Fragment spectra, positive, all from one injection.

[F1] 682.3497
70.0651 ... 110 C4H8N+
101.0713 ... 38 C4H9N2O+
110.0717 ... 113
155.0825 ... 47 C4H12FN2O3+
183.1488 ... 102
207.1239 ... 65
211.1444 ... 51
229.1553 ... 164 C11H21N2O3+
235.1190 ... 72
245.1268 ... 39
266.1255 ... 45
296.1606 ... 45
363.1774 ... 90 C16H23N6O4+
440.2511 ... 73
513.2522 ... 30
530.2967 ... 120 C36H37FN3+
577.2817 ... 40 C35H37N4O4+
682.3499 ... 1000 precursor
Assignment: Formula only (level 4): C38H44FN7O4, [M+H]+. Eluted at 5.0 min.

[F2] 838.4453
70.0651 ... 67 C4H8N+
155.0814 ... 157 C7H11N2O2+
183.1490 ... 198
211.1442 ... 43 C11H19N2O2+
217.1335 ... 116 C13H17N2O+
230.1135 ... 438
240.1702 ... 55 C12H22N3O2+
245.1283 ... 161 C14H17N2O2+
252.1343 ... 205 C12H18N3O3+
268.1657 ... 36 C13H22N3O3+
337.2234 ... 824 C17H29N4O3+
365.2183 ... 575
399.2025 ... 43
484.2924 ... 37
512.2880 ... 37
581.3456 ... 36
594.3248 ... 173
838.4460 ... 1000 precursor
Assignment: Likely formula C41H59N9O10 ([M+H]+, ion C41H60N9O10+). Likely class: Peptidomimetics. Estimated probability 0.95. Eluted at 5.0 min.
Structure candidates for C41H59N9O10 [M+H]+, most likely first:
- CCC(C)C(NC(=O)C1CCCN1C(=O)CNC(=O)C1CCCN1C(=O)C(Cc1ccccc1)NC(=O)C1CCCN1)C(=O)N1CCCC1C(=O)NC(CC(N)=O)C(=O)O 52%
- CC(C)CC(NC(=O)C1CCCN1C(=O)CNC(=O)C1CCCN1C(=O)C(Cc1ccccc1)NC(=O)C1CCCN1)C(=O)N1CCCC1C(=O)NC(CC(N)=O)C(=O)O (in silico) 5%
- other 43%

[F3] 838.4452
70.0647 ... 63 C4H8N+
155.0812 ... 143 C7H11N2O2+
183.1486 ... 193
211.1437 ... 43 C11H19N2O2+
217.1327 ... 119 C13H17N2O+
230.1130 ... 477 C9H16N3O4+
240.1703 ... 51 C12H22N3O2+
245.1282 ... 166 C14H17N2O2+
252.1339 ... 222 C12H18N3O3+
337.2229 ... 818
365.2178 ... 588
399.2018 ... 57
462.2711 ... 36
484.2902 ... 40
512.2861 ... 41
594.3238 ... 202
609.3397 ... 36
838.4445 ... 1000 precursor
Assignment: Likely formula C41H59N9O10 ([M+H]+, ion C41H60N9O10+). Likely class: Peptidomimetics. Estimated probability 0.95. Eluted at 5.0 min.
Structure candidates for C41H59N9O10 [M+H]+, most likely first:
- CCC(C)C(NC(=O)C1CCCN1C(=O)CNC(=O)C1CCCN1C(=O)C(Cc1ccccc1)NC(=O)C1CCCN1)C(=O)N1CCCC1C(=O)NC(CC(N)=O)C(=O)O 52%
- CC(C)CC(NC(=O)C1CCCN1C(=O)CNC(=O)C1CCCN1C(=O)C(Cc1ccccc1)NC(=O)C1CCCN1)C(=O)N1CCCC1C(=O)NC(CC(N)=O)C(=O)O (in silico) 5%
- other 43%

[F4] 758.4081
70.0650 ... 325 C4H8N+
120.0806 ... 51 C8H10N+
143.1186 ... 36
169.0969 ... 50 C8H13N2O2+
171.1130 ... 78 C8H15N2O2+
199.1076 ... 272 C9H15N2O3+
217.1337 ... 435 C13H17N2O+
227.1024 ... 605 C10H15N2O4+
229.1188 ... 169
230.1143 ... 181 C10H12N7+
245.1281 ... 257 C14H17N2O2+
268.1658 ... 120 C13H22N3O3+
326.1711 ... 57
344.1821 ... 1000
491.2531 ... 61 C29H35N2O5+
568.8367 ... 94
588.3040 ... 155
758.4080 ... 953 precursor
Assignment: Likely formula C37H55N7O10 ([M+H]+, ion C37H56N7O10+). Likely class: Carboxylic acids and derivatives. Estimated probability 0.96. Eluted at 5.0 min.
Structure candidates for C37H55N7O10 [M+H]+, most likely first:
- CC(NC(=O)C(N)C(C)C)C(=O)N1CCCC1C(=O)NC(Cc1ccccc1)C(=O)N1CCCC1C(=O)NC(CCC(=O)O)C(=O)NC(C(=O)O)C(C)C (in silico) 19%
- other 81%

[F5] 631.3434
70.0650 ... 312 C4H8N+
86.0962 ... 83 C5H12N+
120.0806 ... 117 C8H10N+
127.0863 ... 389 C6H11N2O+
155.0811 ... 561 C7H11N2O2+
183.1488 ... 844
211.1438 ... 301 C11H19N2O2+
217.1333 ... 101 C13H17N2O+
229.1545 ... 54 C11H21N2O3+
233.1487 ... 97 C10H21N2O4+
245.1285 ... 58 C14H17N2O2+
284.1391 ... 191 C16H18N3O2+
302.1497 ... 58 C16H20N3O3+
330.2021 ... 414 C15H28N3O5+
399.2027 ... 40 C21H27N4O4+
512.2869 ... 50 C27H38N5O5+
629.3509 ... 43
631.3443 ... 1000 precursor
Assignment: Likely formula C31H46N6O8 ([M+H]+, ion C31H47N6O8+). Likely class: Polypeptides. Estimated probability 0.98. Eluted at 5.0 min.

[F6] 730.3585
70.0649 ... 303 C4H8N+
84.0805 ... 44 C5H10N+
129.1019 ... 101 C6H13N2O+
147.1125 ... 149 C6H15N2O2+
167.0814 ... 39 C8H11N2O2+
217.1333 ... 309 C13H17N2O+
218.1365 ... 44
226.1548 ... 136 C11H20N3O2+
243.0797 ... 33
244.1656 ... 831 C11H22N3O3+
245.1684 ... 101
257.0955 ... 25
340.1326 ... 139
391.2347 ... 43
488.2878 ... 31
730.3608 ... 1000 precursor
Assignment: Likely formula C35H51N7O8S ([M+H]+, ion C35H52N7O8S+). Likely class: Carboxylic acids and derivatives. Estimated probability 0.99. Eluted at 5.0 min.

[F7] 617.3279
70.0649 ... 286 C4H8N+
86.0963 ... 57 C5H12N+
120.0805 ... 109 C8H10N+
127.0863 ... 417 C6H11N2O+
155.0813 ... 512 C7H11N2O2+
183.1489 ... 765
184.1521 ... 86
211.1440 ... 256 C11H19N2O2+
217.1335 ... 88 C13H17N2O+
219.1338 ... 87 C9H19N2O4+
245.1289 ... 52 C14H17N2O2+
274.1557 ... 32
284.1394 ... 163 C16H18N3O2+
302.1503 ... 51 C16H20N3O3+
316.1866 ... 450 C14H26N3O5+
341.1815 ... 41 C15H25N4O5+
512.2864 ... 50 C27H38N5O5+
617.3300 ... 1000 precursor
Assignment: Likely formula C30H44N6O8 ([M+H]+, ion C30H45N6O8+). Likely class: Polypeptides. Estimated probability 0.99. Eluted at 5.0 min.
Structure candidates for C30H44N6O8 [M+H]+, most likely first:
- CC(C)CC(NC(=O)C1CCCN1C(=O)C(Cc1ccccc1)NC(=O)C1CCCN1C(=O)CN)C(=O)NC(CO)C(=O)O (in silico) 8%
- CCC(C)C(NC(=O)C1CCCN1C(=O)C(Cc1ccccc1)NC(=O)C1CCCN1C(=O)CN)C(=O)NC(CO)C(=O)O (in silico) 8%
- other 84%

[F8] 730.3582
70.0650 ... 390 C4H8N+
84.0807 ... 67 C5H10N+
129.1021 ... 137 C6H13N2O+
147.1125 ... 197 C6H15N2O2+
167.0811 ... 49 C8H11N2O2+
217.1334 ... 405 C13H17N2O+
218.1363 ... 54
226.1548 ... 174 C11H20N3O2+
243.0798 ... 48
244.1654 ... 1000 C11H22N3O3+
245.1684 ... 123
257.0951 ... 34
340.1325 ... 185
391.2347 ... 50
488.2872 ... 37
730.3588 ... 917 precursor
Assignment: Likely formula C35H51N7O8S ([M+H]+, ion C35H52N7O8S+). Likely class: Carboxylic acids and derivatives. Estimated probability 0.99. Eluted at 5.0 min.

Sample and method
MS platform: impact II
Sample metadata: extract: solid-phase extraction; time: 48 h; run type: medium control; medium: LB; treatment: untreated control
Study: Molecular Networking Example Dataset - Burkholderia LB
